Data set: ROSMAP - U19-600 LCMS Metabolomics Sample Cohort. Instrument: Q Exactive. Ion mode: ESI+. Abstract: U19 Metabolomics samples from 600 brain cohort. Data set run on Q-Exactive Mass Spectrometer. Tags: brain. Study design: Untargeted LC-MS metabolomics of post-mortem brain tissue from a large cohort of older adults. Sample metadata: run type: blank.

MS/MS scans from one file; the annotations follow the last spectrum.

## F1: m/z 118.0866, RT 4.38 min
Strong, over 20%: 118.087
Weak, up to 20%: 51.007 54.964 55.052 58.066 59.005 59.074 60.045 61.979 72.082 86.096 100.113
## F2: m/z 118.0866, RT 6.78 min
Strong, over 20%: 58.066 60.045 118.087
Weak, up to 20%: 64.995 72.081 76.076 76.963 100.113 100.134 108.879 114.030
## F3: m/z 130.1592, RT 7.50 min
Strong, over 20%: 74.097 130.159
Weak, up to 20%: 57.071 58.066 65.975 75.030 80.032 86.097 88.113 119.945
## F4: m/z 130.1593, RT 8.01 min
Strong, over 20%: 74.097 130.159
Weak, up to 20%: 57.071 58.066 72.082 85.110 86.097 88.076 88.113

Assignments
F1 (118.0866): The ion is C5H12NO2+. Confidence 1.00.
Fragment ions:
  58.066 C3H8N+ (C2H4O2 lost)
  60.045 C2H6NO+ (C3H6O lost)
  72.082 C4H10N+ (CH2O2 lost)
  118.087 C5H12NO2+ precursor
F2 (118.0866): The ion is C5H12NO2+.
Fragment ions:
  58.066 C3H8N+ (C2H4O2 lost)
  60.045 C2H6NO+ (C3H6O lost)
  72.081 C4H10N+ (CH2O2 lost)
  76.076 C3H10NO+ (C2H2O lost)
  118.087 C5H12NO2+ precursor
F3 (130.1592): The ion is C8H20N+. Likely class: Organonitrogen compounds. Confidence 1.00.
Fragment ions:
  57.071 C4H9+ (C4H11N lost)
  58.066 C3H8N+ (C5H12 lost)
  74.097 C4H12N+ (C4H8 lost)
  86.097 C5H12N+ (C3H8 lost)
  88.113 C5H14N+ (C3H6 lost)
  130.159 C8H20N+ precursor
F4 (130.1593): The ion is C8H20N+. Likely class: Organonitrogen compounds. Confidence 1.00.
Fragment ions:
  57.071 C4H9+ (C4H11N lost)
  58.066 C3H8N+ (C5H12 lost)
  72.082 C4H10N+ (C4H10 lost)
  74.097 C4H12N+ (C4H8 lost)
  86.097 C5H12N+ (C3H8 lost)
  88.113 C5H14N+ (C3H6 lost)
  130.159 C8H20N+ precursor
